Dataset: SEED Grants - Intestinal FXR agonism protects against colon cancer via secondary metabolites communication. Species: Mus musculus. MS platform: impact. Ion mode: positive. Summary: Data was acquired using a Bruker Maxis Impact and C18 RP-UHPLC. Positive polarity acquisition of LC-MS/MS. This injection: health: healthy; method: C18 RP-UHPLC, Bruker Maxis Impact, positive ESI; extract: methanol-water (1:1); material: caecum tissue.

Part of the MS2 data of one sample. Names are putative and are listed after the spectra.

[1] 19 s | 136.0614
77.0401:3 82.0410:4 92.0241:22[C4H2N3+] 93.0436:4 94.0411:4 109.0486:7 110.0338:14 119.0348:100[C5H3N4+] 120.0374:7 136.0618:39[precursor]
[2] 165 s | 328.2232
86.0977:12 100.0750:26[C5H10NO+] 116.0707:62[C5H10NO2+] 167.1542:49[C10H19N2+] 168.1392:14 196.1337:27[C11H18NO2+] 213.1599:100[C11H21N2O2+] 214.1628:14 229.1541:15[C11H21N2O3+] 311.1964:11[C16H27N2O4+]
[3] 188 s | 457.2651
102.0523:4 116.0702:13[C5H10NO2+] 129.0644:7 170.1165:5[C9H16NO2+] 183.1115:5[C9H15N2O2+] 197.1270:16[C10H17N2O2+] 215.1390:100[C10H19N2O3+] 216.1426:10 225.1207:4 243.1317:24
[4] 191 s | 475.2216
120.0812:5[C8H10N+] 153.0652:7[C7H9N2O2+] 159.0613:4 171.0761:43[C7H11N2O3+] 183.1485:16[C10H19N2O+] 219.0793:26 220.0818:4 229.1541:100[C11H21N2O3+] 230.1598:10 248.0788:4
[5] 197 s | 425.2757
110.0689:9 116.0699:17[C5H10NO2+] 136.0746:7[C8H10NO+] 169.1332:47[C9H17N2O+] 183.1484:61[C10H19N2O+] 197.1263:17 211.1438:100[C11H19N2O2+] 212.1435:10[C15H18N+] 213.1256:7 310.2139:9
[6] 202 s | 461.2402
110.0716:5[C5H8N3+] 157.0975:27[C7H13N2O2+] 180.1041:5[C7H18NO2S+] 183.1482:10[C10H19N2O+] 205.1013:30[C16H13+] 229.1543:100[C11H21N2O3+] 230.1567:17 263.1413:5[C11H23N2O3S+] 348.1843:4[C16H30NO5S+] 360.1918:5[C19H26N3O4+]
[7] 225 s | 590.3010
116.0702:9[C5H10NO2+] 120.0785:5 155.1189:7 203.1199:16[C9H19N2OS+] 213.1233:100[C10H17N2O3+] 214.1258:9 217.1342:6 231.1145:14 251.1181:3 360.1894:4[C11H30N5O6S+]
[8] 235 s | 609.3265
301.1539:11[C17H21N2O3+] 343.1655:21[C19H23N2O4+] 344.1697:15[C16H26NO7+] 359.1647:18[C24H23O3+] 466.2344:100[C28H34O6+•] 467.2390:73[C26H33N3O5+•] 468.2469:42[C26H34N3O5+] 469.2488:12 591.3139:19 592.3162:11
[9] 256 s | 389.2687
145.1018:34[C11H13+] 147.1166:26[C11H15+] 157.1004:29[C12H13+] 159.1163:26[C12H15+] 171.1157:24[C13H15+] 197.1299:24 199.1474:25[C15H19+] 211.1478:35[C16H19+] 353.2468:100[C24H33O2+] 371.2573:30[C24H35O3+]
[10] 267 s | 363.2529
119.0834:24 121.1011:35[C9H13+] 133.1000:31[C10H13+] 145.1017:27[C11H13+] 159.1174:66 173.1331:24 187.1495:24 253.1948:100[C19H25+] 309.2234:25 327.2323:57[C22H31O2+]
[11] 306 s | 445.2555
159.1195:3 175.1119:3 427.2456:100[C24H36NaO5+] 428.2477:29 429.2524:2 445.2560:55[precursor]
[12] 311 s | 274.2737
88.0759:3[C4H10NO+] 103.0899:1 106.0875:6 187.0881:1 212.2386:2 230.2486:3 233.1315:2 256.2626:23[C16H34NO+] 257.2681:3 274.2733:100[precursor]
[13] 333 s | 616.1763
498.1476:3 543.1562:1 544.1499:2 555.1798:2[C26H26ClF2N8O2+] 556.1711:2 557.1625:45[C25H24ClF2N8O3+] 558.1632:17 559.1752:4[C25H26ClF2N8O3+] 614.1801:5 616.1751:100[precursor]
[14] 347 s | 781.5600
213.1644:3 247.1656:2 261.1844:3 337.2516:6[C24H33O+] 355.2631:100[C24H35O2+] 356.2659:25 357.2713:3 373.2726:52[C24H37O3+] 374.2774:12
[15] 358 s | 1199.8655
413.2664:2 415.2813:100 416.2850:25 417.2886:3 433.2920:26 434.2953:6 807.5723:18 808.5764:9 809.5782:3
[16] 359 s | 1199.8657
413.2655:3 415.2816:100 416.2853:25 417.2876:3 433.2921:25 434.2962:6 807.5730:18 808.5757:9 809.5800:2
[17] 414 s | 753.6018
135.1154:9 149.1325:13[C11H17+] 163.1483:10[C12H19+] 195.1366:13[C12H19O2+] 209.1528:9[C13H21O2+] 263.2007:9[C17H27O2+] 323.2709:15 341.2800:13 359.2924:100[C24H39O2+] 360.2989:26
[18] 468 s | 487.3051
95.0850:10[C7H11+] 151.0743:17[C9H11O2+] 163.1491:13 182.0542:15 195.1008:11[C11H15O3+] 197.0806:100[C10H13O4+] 220.1068:10 231.1024:17 237.1107:16[C13H17O4+] 249.1101:11

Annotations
1 (136.0614): [M+H]+ of Adenine (C5H5N5); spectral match. Nc1ncnc2[nH]cnc12 No standard was run, so an isomer is possible. Compound class: Organoheterocyclic compounds > Imidazopyrimidines.
2 (328.2232): Ion C16H30N3O4+, likely [M+H]+ of C16H29N3O4; structure open.
Chance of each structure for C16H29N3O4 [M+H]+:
0.06 Val-Leu-Pro, CC(C)CC(NC(=O)C(N)C(C)C)C(=O)N1CCCC1C(=O)O
0.04 Val-Ile-Pro, CCC(C)C(NC(=O)C(N)C(C)C)C(=O)N1CCCC1C(=O)O
0.90 not listed
3 (457.2651): Ion formula C21H37N4O7+; adduct and structure open.
4 (475.2216): Ion C20H35N4O7S+, likely [M+H]+ of C20H34N4O7S; structure open.
Chance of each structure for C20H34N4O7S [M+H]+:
0.12 CCC(C)C(NC(=O)C1CCCN1C(=O)C(CCSC)NC(=O)C(N)CC(=O)O)C(=O)O (in silico)
0.04 CSCCC(NC(=O)C(N)CC(=O)O)C(=O)N1CCCC1C(=O)NC(CC(C)C)C(=O)O (in silico)
0.84 not listed
5 (425.2757): Ion C21H37N4O5+, likely [M+H]+ of C21H36N4O5; structure open.
Chance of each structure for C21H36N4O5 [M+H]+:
0.14 CC(C)CC(N)C(=O)N1CCCC1C(=O)NC(C(=O)N1CCCC1C(=O)O)C(C)C (in silico)
0.04 CCC(C)C(N)C(=O)N1CCCC1C(=O)NC(C(=O)N1CCCC1C(=O)O)C(C)C (in silico)
0.82 not listed
6 (461.2402): Ion C20H37N4O6S+, likely [M+H]+ of C20H36N4O6S; structure open. Class: Carboxylic acids and derivatives.
Chance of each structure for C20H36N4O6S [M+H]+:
0.13 CCC(C)C(NC(=O)C1CCCN1C(=O)C(CCSC)NC(=O)C(N)C(C)O)C(=O)O (in silico)
0.06 CSCCC(NC(=O)C(N)C(C)O)C(=O)N1CCCC1C(=O)NC(CC(C)C)C(=O)O (in silico)
0.81 not listed
7 (590.3010): Ion C29H44N5O6S+, likely [M+H]+ of C29H43N5O6S; structure open. Class: Polypeptides.
Chance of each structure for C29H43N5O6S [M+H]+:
0.20 CSCCC(NC(=O)C(N)C(C)C)C(=O)NC(Cc1ccccc1)C(=O)N1CCCC1C(=O)N1CCCC1C(=O)O (in silico)
0.80 not listed
8 (609.3265): Ion C33H45N4O7+, likely [M+H]+ of C33H44N4O7; structure open. Class: Tetrapyrroles and derivatives.
9 (389.2687): Level 2: 3alpha,6beta,7beta,12alpha-Tetrahydroxy-5beta-cholan-24-oic Acid | C24H40O6 | [M+H-2H2O]+ | CC(CCC(=O)O)C1CCC2C3C(O)C(O)C4CC(O)CCC4(C)C3CC(O)C12C Could also be 1beta-Hydroxycholic acid (CC(CCC(=O)O)C1CCC2C3C(O)CC4CC(O)CC(O)C4(C)C3CC(O)C12C). (Lipids and lipid-like molecules > Steroids and steroid derivatives)
10 (363.2529): Ion formula C22H35O4+; adduct and structure open. Another ion of the same compound would help confirm this.
11 (445.2555): Ion formula C24H38NaO6+; adduct and structure open. Another ion of the same compound would help confirm this.
12 (274.2737): Ion C16H36NO2+, likely [M+H]+ of C16H35NO2; structure open.
Chance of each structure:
0.12 Palmitic acid, CCCCCCCCCCCCCCCC(=O)O as [M+NH4]+
0.10 Lauryldiethanolamine, CCCCCCCCCCCCN(CCO)CCO as [M+H]+
0.78 not listed
13 (616.1763): Formula C27H25ClF3N9O3 ([M+H]+), rings plus double bonds: 18. No structure assigned.
14 (781.5600): Ion formula C48H77O8+; adduct and structure open. Class: Steroids and steroid derivatives.
15 (1199.8655): No confident match or formula.
16 (1199.8657): Unknown.
17 (753.6018): Ion formula C48H81O6+; adduct and structure open. Class: Steroids and steroid derivatives.
18 (487.3051): Ion formula C29H43O6+; adduct and structure open.
